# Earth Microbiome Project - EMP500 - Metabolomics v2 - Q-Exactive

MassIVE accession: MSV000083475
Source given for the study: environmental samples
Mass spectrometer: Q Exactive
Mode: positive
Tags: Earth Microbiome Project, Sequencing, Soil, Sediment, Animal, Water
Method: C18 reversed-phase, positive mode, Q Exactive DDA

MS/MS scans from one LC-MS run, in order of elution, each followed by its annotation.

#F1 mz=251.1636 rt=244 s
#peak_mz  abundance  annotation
81.0699  94  C6H9+
93.0700  137  C7H9+
95.0854  134  C7H11+
99.0441  110
101.0596  96
105.0698  129  C8H9+
107.0855  201  C8H11+
109.0647  118  C7H9O+
111.0804  86  C7H11O+
123.0804  95  C8H11O+
133.1010  78  C10H13+
139.0754  95  C8H11O2+
147.1167  101  C11H15+
175.1117  116  C12H15O+ (C3H8O2 lost)
197.1319  77
215.1431  87  C15H19O+ (2 H2O lost)
233.1533  301  C15H21O2+ (H2O lost)
251.1622  1000  precursor
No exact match. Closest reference: Dihydroartemisinin, CC1CCC2C(C)C(O)OC3OC4(C)CCC1C32OO4 ([M+H-2H2O]+ 249.1485), shifted by +2.0157 (+H2). (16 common, 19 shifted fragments) Ion formula C15H23O3+. Treat the relationship as a lead only.

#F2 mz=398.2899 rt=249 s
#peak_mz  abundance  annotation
70.0654  224  C4H8N+
71.0494  26  C4H7O+
71.0857  36  C5H11+
81.0699  28  C6H9+
95.0490  27  C6H7O+
97.1013  37  C7H13+
98.0964  241  C6H12N+
99.0801  33  C6H11O+
112.0756  466  C6H10NO+
114.0914  37  C6H12NO+
125.0959  46  C8H13O+
137.0596  48  C8H9O2+
155.1063  31  C9H15O2+
173.1173  52  C9H17O3+
196.1694  324  C12H22NO+
284.1850  281  C15H26NO4+
380.2809  39
398.2899  1000  precursor
Tentative composition C22H40NO5+. (p = 0.81)

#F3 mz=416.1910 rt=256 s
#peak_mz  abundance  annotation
71.0490  41  C4H7O+
78.0527  50
89.0596  177  C4H9O2+
93.0696  57  C7H9+
95.0857  71  C7H11+
99.0440  221  C5H7O2+
105.0333  131  C7H5O+
107.0859  59  C8H11+
109.0647  61  C7H9O+
125.0959  102  C8H13O+
149.0597  1000  C9H9O2+
167.0698  136  C9H11O3+
181.0491  106  C9H9O4+
183.1018  69  C10H15O3+
191.0701  85  C11H11O3+
193.0856  80  C11H13O3+
233.1013  62  C10H17O6+
Ion C19H30NO9+, likely [M+NH4]+ of C19H26O9; structure open. Likely class: Benzene and substituted derivatives. (p = 0.91).
Ranked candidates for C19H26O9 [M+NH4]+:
- 0.11 O=C(CCC(=O)OCCOCCOC(=O)c1ccccc1)OCCOCCO (in silico)
- 0.89 none of these

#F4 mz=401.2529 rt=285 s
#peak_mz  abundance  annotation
55.0547  526  C4H7+
67.0545  202  C5H7+
69.0701  473  C5H9+
79.0542  317  C6H7+
81.0699  356  C6H9+
83.0856  965  C6H11+
93.0698  336  C7H9+
95.0858  268  C7H11+
97.0647  222  C6H9O+
97.1012  1000  C7H13+
107.0855  357  C8H11+
111.0804  405  C7H11O+
121.1011  468  C9H13+
125.0960  919  C8H13O+
139.1115  604  C9H15O+
175.0963  329  C8H15O4+
189.1123  383  C9H17O4+
203.1275  481  C10H19O4+
Ion C21H37O7+, likely [M+H]+ of C21H36O7; structure open. (p = 0.77).
Ranked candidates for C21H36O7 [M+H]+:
- 0.10 Bonactin, CCC(O)CC1CCC(C(C)C(=O)OC(C)CC2CCC(C(C)C(=O)O)O2)O1
- 0.90 none of these

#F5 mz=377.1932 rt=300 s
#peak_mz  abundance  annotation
71.0494  53  C4H7O+
93.0698  53  C7H9+
95.0855  66  C7H11+
105.0699  54  C8H9+
107.0856  84  C8H11+
109.0647  54  C7H9O+
119.0856  53  C9H11+
121.1010  67  C9H13+
123.0804  59  C8H11O+
125.0960  99  C8H13O+
127.1116  106  C8H15O+
133.1010  52  C10H13+
149.0962  73  C10H13O+
155.1067  70  C9H15O2+
189.0885  127  C10H14NaO2+
189.1266  65  C13H17O+
211.0939  234  C9H16NaO4+
377.1934  1000  precursor
Ion formula C19H30NaO6+; adduct and structure open. This ion alone may not settle the call. (p = 0.97)

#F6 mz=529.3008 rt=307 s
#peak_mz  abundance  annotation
55.0547  317  C4H7+
69.0701  416  C5H9+
79.0544  221  C6H7+
81.0700  211  C6H9+
83.0857  740  C6H11+
97.1012  821  C7H13+
107.0855  293  C8H11+
111.0803  344  C7H11O+
115.0751  253  C6H11O2+
125.0960  1000  C8H13O+
129.0907  179  C7H13O2+
143.0703  649  C7H11O3+
161.0807  196  C7H13O4+
175.0962  421  C8H15O4+
189.1118  883  C9H17O4+
227.1271  353  C12H19O4+
369.2275  216  C20H33O6+
529.2945  171  precursor
Tentative composition C27H45O10+. This ion alone may not settle the call. (p = 0.78)

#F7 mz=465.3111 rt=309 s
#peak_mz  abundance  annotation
81.0701  281  C6H9+
91.0542  480  C7H7+
93.0700  180  C7H9+
95.0854  486  C7H11+
107.0854  316  C8H11+
109.1011  588  C8H13+
119.0856  217  C9H11+
121.1008  264  C9H13+
133.1011  183  C10H13+
159.1171  229  C12H15+
172.0756  1000  C11H10NO+
200.0703  551  C12H10NO2+
215.1792  288  C16H23+
216.1020  256  C13H14NO2+
252.1015  706  C16H14NO2+
322.1795  185  C21H24NO2+
430.2736  916  C29H36NO2+ (H2O + NH3 lost)
447.3002  373  C29H39N2O2+ (H2O lost)
Tentative composition C29H41N2O3+. (p = 0.80)

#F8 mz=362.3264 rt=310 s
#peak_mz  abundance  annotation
57.0703  16
69.0701  10
70.0654  47  C4H8N+
71.0857  16
81.0699  11
86.0963  13
88.0756  22  C4H10NO+
95.0854  13
102.0913  16
125.0958  10
132.1019  54  C6H14NO2+
146.1172  73  C7H16NO2+
212.2382  13
256.2634  118  C16H34NO+
300.2894  483  C18H38NO2+ (C2H6O2 lost)
344.2231  14
344.3159  14
362.3264  1000  precursor
Ion formula C20H44NO4+; adduct and structure open. Likely class: Organonitrogen compounds. (p = 1.00)

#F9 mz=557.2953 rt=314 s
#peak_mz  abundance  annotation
55.0547  323  C4H7+
67.0546  177  C5H7+
69.0701  297  C5H9+
79.0543  173  C6H7+
83.0856  932  C6H11+
97.1012  828  C7H13+
107.0855  263  C8H11+
111.0803  377  C7H11O+
125.0960  1000  C8H13O+
139.0751  202  C8H11O2+
143.0702  318  C7H11O3+
153.0911  193  C9H13O2+
157.0859  239  C8H13O3+
175.0963  450  C8H15O4+
189.1120  752  C9H17O4+
213.1123  276  C11H17O4+
227.1275  615  C12H19O4+
245.1384  251  C12H21O5+
Ion formula C28H45O11+; adduct and structure open. (p = 0.95)

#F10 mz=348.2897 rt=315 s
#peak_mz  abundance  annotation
55.0547  40  C4H7+
57.0703  61  C4H9+
69.0702  66  C5H9+
70.0653  57  C4H8N+
81.0699  41  C6H9+
83.0856  50  C6H11+
95.0853  47  C7H11+
97.1011  99  C7H13+
107.0490  1000  C7H7O+
109.1009  97  C8H13+
121.0649  41  C8H9O+
123.1168  59  C9H15+
145.0649  71  C10H9O+
150.0912  129  C9H12NO+
176.1068  374  C11H14NO+
224.2368  40  C15H30N+
330.2784  152  C22H36NO+ (H2O lost)
348.2895  730  precursor
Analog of 4-[(E)-3-Hydroxy-8,10-dimethyl-2-(methylamino)dodec-6-enyl]phenol (CCC(C)CC(C)C=CCCC(O)C(Cc1ccc(O)cc1)NC); mass difference +14.0157, +CH2. (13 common, 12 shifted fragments) Likely C22H37NO2, observed as [M+H]+. Most simply one more CH2 (methylated form or homolog), position undetermined. The link is tentative.

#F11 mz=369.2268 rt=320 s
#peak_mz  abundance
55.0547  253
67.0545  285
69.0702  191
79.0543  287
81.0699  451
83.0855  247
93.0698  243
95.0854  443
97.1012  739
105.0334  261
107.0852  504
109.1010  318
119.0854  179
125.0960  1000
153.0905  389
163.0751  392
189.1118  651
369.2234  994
Unknown.

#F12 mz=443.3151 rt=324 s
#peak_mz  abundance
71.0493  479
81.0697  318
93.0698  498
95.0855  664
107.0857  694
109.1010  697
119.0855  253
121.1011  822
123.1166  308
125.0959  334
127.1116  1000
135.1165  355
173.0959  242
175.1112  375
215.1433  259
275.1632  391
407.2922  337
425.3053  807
Not annotated.

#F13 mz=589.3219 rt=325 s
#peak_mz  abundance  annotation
55.0547  138  C4H7+
83.0856  357  C6H11+
97.1012  463  C7H13+
107.0854  137  C8H11+
111.0804  192  C7H11O+
125.0960  645  C8H13O+
139.0750  132  C8H11O2+
153.0910  215  C9H13O2+
157.0861  110  C8H13O3+
171.1018  126  C9H15O3+
175.0963  293  C8H15O4+
189.1119  604  C9H17O4+
213.1121  442  C11H17O4+
227.1276  1000  C12H19O4+
383.2061  349  C20H31O7+
397.2217  176  C21H33O7+
401.2169  422  C20H33O8+
415.2318  180  C21H35O8+
Ion formula C29H49O12+; adduct and structure open. Likely class: Glycerolipids. (p = 1.00)

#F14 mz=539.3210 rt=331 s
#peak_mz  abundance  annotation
55.0547  196  C4H7+
67.0545  201  C5H7+
79.0543  140  C6H7+
81.0699  99  C6H9+
83.0856  212  C6H11+
93.0699  101  C7H9+
97.1011  750  C7H13+
107.0854  242  C8H11+
109.1010  80  C8H13+
125.0960  1000  C8H13O+
135.0803  110  C9H11O+
143.1067  101  C8H15O2+
153.0908  351  C9H13O2+
171.1013  187  C9H15O3+
189.1119  927  C9H17O4+
227.1276  368  C12H19O4+
369.2266  111  C20H33O6+
539.3218  170  precursor
Tentative composition C29H47O9+. This ion alone may not settle the call. (p = 0.85)

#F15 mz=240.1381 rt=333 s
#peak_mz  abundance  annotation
91.0541  319  C7H7+
95.0855  223  C7H11+
105.0697  51  C8H9+
106.0650  223  C7H8N+
120.0809  40  C8H10N+
122.0961  41  C8H12N+
141.0697  61  C11H9+ (C5H9NO lost)
149.0834  176  C9H11NO+•
153.0697  45  C12H9+ (C4H9NO lost)
155.0854  137  C12H11+ (C4H7NO lost)
167.0851  41  C13H11+ (C3H7NO lost)
169.1009  43  C13H13+ (C3H5NO lost)
180.0928  55  C14H12+•
195.1166  453  C15H15+ (CH3NO lost)
197.1324  180  C15H17+ (HNCO lost)
212.1432  464  C15H18N+ (CO lost)
223.1120  85  C16H15O+ (NH3 lost)
240.1381  1000  precursor
Tentative composition C16H18NO+. (p = 0.78)

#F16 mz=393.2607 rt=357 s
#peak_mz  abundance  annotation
67.0547  49  C5H7+
71.0860  65  C5H11+
81.0700  81  C6H9+
83.0858  38  C6H11+
89.0599  58
93.0700  65  C7H9+
95.0856  104  C7H11+
107.0852  51  C8H11+
109.0654  52  C7H9O+
109.1013  83  C8H13+
119.0852  40  C9H11+
123.0422  43  C5H8NaO2+
125.0960  52  C8H13O+
133.1011  42  C10H13+
155.0106  44
375.2119  39
375.2549  47
393.2632  1000  precursor
Ion formula C21H38NaO5+; adduct and structure open. This ion alone may not settle the call. (p = 0.94)

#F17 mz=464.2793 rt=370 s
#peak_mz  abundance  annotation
91.0542  653  C7H7+
93.0699  206  C7H9+
95.0856  219  C7H11+
105.0699  268  C8H9+
107.0855  213  C8H11+
119.0855  272  C9H11+
120.0807  787  C8H10N+
121.1010  215  C9H13+
133.1010  214  C10H13+
145.1011  416  C11H13+
171.1168  215  C13H15+
264.1382  1000  C18H18NO+
278.1535  547  C19H20NO+
296.1644  196  C19H22NO2+
410.2482  396  C29H32NO+ (3 H2O lost)
428.2581  523  C29H34NO2+ (2 H2O lost)
446.2680  633  C29H36NO3+ (H2O lost)
464.2782  615  precursor
Ion formula C29H38NO4+; adduct and structure open. (p = 1.00)

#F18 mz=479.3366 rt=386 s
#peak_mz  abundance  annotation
55.0547  255  C4H7+
67.0545  506  C5H7+
69.0702  367  C5H9+
79.0543  185  C6H7+
81.0699  848  C6H9+
83.0855  464  C6H11+
93.0698  369  C7H9+
95.0854  685  C7H11+
97.1012  847  C7H13+
107.0855  444  C8H11+
109.1013  436  C8H13+
121.1016  244  C9H13+
125.0959  974  C8H13O+
133.1009  280  C10H13+
135.1166  221  C10H15+
149.0595  1000  C9H9O2+
150.0634  677
189.1119  387  C9H17O4+
Ion formula C28H47O6+; adduct and structure open. (p = 0.96)

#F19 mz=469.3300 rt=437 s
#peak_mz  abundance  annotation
81.0700  238  C6H9+
83.0856  226  C6H11+
89.0598  353
95.0855  1000  C7H11+
109.1011  718  C8H13+
119.0856  249  C9H11+
121.1011  255  C9H13+
123.0806  410  C8H11O+
123.1166  254  C9H15+
133.1012  210  C10H13+
145.1012  214  C11H13+
147.1166  303  C11H15+
151.1118  276  C10H15O+
177.1272  225  C12H17O+
185.1320  277
187.1484  305  C14H19+
201.1637  303  C15H21+
451.3192  268  C30H43O3+ (H2O lost)
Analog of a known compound (CC(=CCCC(C)C1CCC2(C)C3=CCC4C(C)(C)C(=O)CCC4(C)C3CCC12C)C(=O)O); mass difference +13.9793, +O -H2. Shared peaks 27, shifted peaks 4. Ion C30H45O4+, neutral C30H44O4. The link is tentative.

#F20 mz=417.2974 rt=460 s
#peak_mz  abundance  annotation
57.0702  81  C4H9+
81.0700  107  C6H9+
89.0595  79
93.0698  119  C7H9+
95.0855  130  C7H11+
97.1012  87  C7H13+
109.1010  86  C8H13+
119.0852  84  C9H11+
147.1165  77  C11H15+
159.1159  86  C12H15+
175.1094  127  C10H16NaO+
191.1039  154  C10H16NaO2+
205.1186  93
245.1866  134  C15H26NaO+
261.1451  89  C14H22NaO3+
304.2007  408
399.3276  135
417.2960  1000  precursor
Ion formula C24H42NaO4+; adduct and structure open. This ion alone may not settle the call. (p = 0.92)

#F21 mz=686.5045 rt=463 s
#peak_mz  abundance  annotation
57.0704  330  C4H9+
69.0702  50  C5H9+
71.0857  330  C5H11+
73.0287  1000  C3H5O2+
85.1013  193  C6H13+
89.0596  427  C4H9O2+
94.8946  39
97.1011  58  C7H13+
133.0858  282  C6H13O3+
168.0824  51
177.1115  49  C8H17O4+
205.1073  77  C9H17O5+
443.7628  49
502.8299  49
Ion C34H72NO12+, likely [M+NH4]+ of C34H68O12; structure open. Likely class: Carboxylic acids and derivatives. (p = 0.98).
Ranked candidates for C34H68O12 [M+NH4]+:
- 0.17 CCCCCCCCCCCCCOCCOCCOCCOCCOCCOCCOCCOCCOCCOCCC(=O)O
- 0.12 CCCCCCCCCCCCCOCCOCCOCCOCCOCCOCCOCCOCCOCCOCCOC=O (in silico)
- 0.71 none of these

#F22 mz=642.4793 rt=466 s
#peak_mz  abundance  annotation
50.9354  38
57.0704  360  C4H9+
69.0702  59  C5H9+
71.0858  365  C5H11+
73.0286  1000  C3H5O2+
73.0651  62  C4H9O+
81.9428  40
85.1012  264  C6H13+
87.0440  81  C4H7O2+
89.0597  722  C4H9O2+
91.8631  47
97.1013  61  C7H13+
133.0856  446  C6H13O3+
161.0591  50  C10H9O2+
177.1122  112  C8H17O4+
209.8220  47
421.7327  48
Ion C32H68NO11+, likely [M+NH4]+ of C32H64O11; structure open. (p = 0.97).
Ranked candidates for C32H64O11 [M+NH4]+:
- 0.15 CCCCCCCCCCCCCOCCOCCOCCOCCOCCOCCOCCOCCOCCOC=O (in silico)
- 0.05 CCCCCCCCCCCCCOCCOCCOCCOCCOCCOCCOCCOCCOCCC(=O)O
- 0.80 none of these

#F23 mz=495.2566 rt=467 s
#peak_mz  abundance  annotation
57.0704  34  C4H9+
67.0548  19  C5H7+
71.0858  39  C5H11+
81.0700  43  C6H9+
83.0856  24  C6H11+
89.0598  29  C4H9O2+
95.0492  20  C6H7O+
95.0856  40  C7H11+
109.1015  29  C8H13+
211.0945  47  C9H16NaO4+
291.0500  31
309.0597  29
327.0685  123  C12H16NaO9+
383.1302  254  C16H24NaO9+
383.1739  19
439.1935  441  C20H32NaO9+ (C4H8 lost)
454.2710  35
495.2575  1000  precursor
Ion C24H40NaO9+, likely [M+Na]+ of C24H40O9; structure open. Likely class: Carboxylic acids and derivatives. This ion alone may not settle the call. (p = 0.92)

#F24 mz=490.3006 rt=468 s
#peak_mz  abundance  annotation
57.0703  339  C4H9+
60.9616  20
69.0338  33
83.0858  31
96.0386  24
113.0233  1000  C5H5O3+
151.0244  25
157.0124  27
169.0857  508  C9H13O3+
211.0934  28
235.1319  29
259.0809  82  C11H15O7+
285.2425  49  C17H33O3+
315.1438  270  C15H23O7+
323.6558  24
371.2079  154  C22H29NO4+•
Ion C24H44NO9+, likely [M+NH4]+ of C24H40O9; structure open. Likely class: Carboxylic acids and derivatives. (p = 0.97).
Ranked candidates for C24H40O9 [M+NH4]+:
- 0.10 tetrakis(2-methylpropyl) oxolane-2,3,4,5-tetracarboxylate, CC(C)COC(=O)C1OC(C(=O)OCC(C)C)C(C(=O)OCC(C)C)C1C(=O)OCC(C)C
- 0.08 tetrabutyl oxolane-2,3,4,5-tetracarboxylate, CCCCOC(=O)C1OC(C(=O)OCCCC)C(C(=O)OCCCC)C1C(=O)OCCCC
- 0.82 none of these

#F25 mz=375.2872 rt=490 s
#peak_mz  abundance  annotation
57.0703  46  C4H9+
69.0702  78  C5H9+
71.0858  55  C5H11+
81.0700  72  C6H9+
83.0854  41  C6H11+
87.0442  118  C4H7O2+
97.1009  51  C7H13+
121.1010  59  C9H13+
135.1160  57  C10H15+
149.1325  70  C11H17+
235.1689  67  C15H23O2+
333.6638  50
358.9690  48
375.2858  1000  precursor
Ion formula C22H40NaO3+; adduct and structure open. This ion alone may not settle the call. (p = 0.94)

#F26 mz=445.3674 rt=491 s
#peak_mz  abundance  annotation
57.0704  161  C4H9+
69.0702  234  C5H9+
71.0857  190  C5H11+
81.0699  341  C6H9+
95.0854  346  C7H11+
97.1011  150  C7H13+
107.0853  293  C8H11+
109.1010  359  C8H13+
121.1011  152  C9H13+
123.1166  145  C9H15+
135.0806  204  C9H11O+
135.1167  141  C10H15+
173.0961  211
175.1117  250  C12H15O+
191.1065  542  C12H15O2+
287.2001  280  C19H27O2+
409.3472  265
427.3569  1000  C29H47O2+ (H2O lost)
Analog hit: Radiclonic acid | CCC(C)CC(C)CC(CO)CC(C)C=C(C)C=C(CC(C)C(=O)O)C(=O)O | [M+H-2H2O]+ | delta +84.0939 | +C6H12. (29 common, 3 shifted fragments) Ion formula C29H49O3+. The scaffold is a hypothesis.

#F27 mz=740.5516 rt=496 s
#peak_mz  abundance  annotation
69.0702  30
81.0701  33
83.0856  34
89.0597  220  C4H9O2+
95.0854  28
133.0860  126  C6H13O3+
309.2785  1000  C20H37O2+
Ion C38H78NO12+, likely [M+NH4]+ of C38H74O12; structure open. Likely class: Fatty Acyls. (p = 0.98).
Ranked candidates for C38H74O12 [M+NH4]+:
- 0.22 CCCCCCCCC=CCCCCCCCC(=O)OCCOCCOCCOCCOCCOCCOCCOCCOCCOCCO (in silico)
- 0.78 none of these

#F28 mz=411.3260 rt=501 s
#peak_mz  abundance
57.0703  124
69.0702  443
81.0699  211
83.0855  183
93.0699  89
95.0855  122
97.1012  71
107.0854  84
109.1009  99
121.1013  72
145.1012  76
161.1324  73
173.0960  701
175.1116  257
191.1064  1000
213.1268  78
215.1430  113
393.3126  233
Not annotated.

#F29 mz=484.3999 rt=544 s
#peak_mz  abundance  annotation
55.0547  186  C4H7+
79.0544  68  C6H7+
81.0699  69  C6H9+
83.0491  82  C5H7O+
85.0648  408  C5H9O+
99.0441  1000  C5H7O2+
101.0597  405  C5H9O2+
105.0695  150  C8H9+
113.0596  256  C6H9O2+
129.0543  176  C6H9O3+
133.1009  540  C10H13+
147.1167  192  C11H15+
151.1114  127  C10H15O+
157.1016  135  C12H13+
165.1274  83  C11H17O+
175.1113  576  C12H15O+
193.1223  903  C12H17O2+
211.1326  828  C12H19O3+
Ion formula C28H54NO5+; adduct and structure open. (p = 0.96)
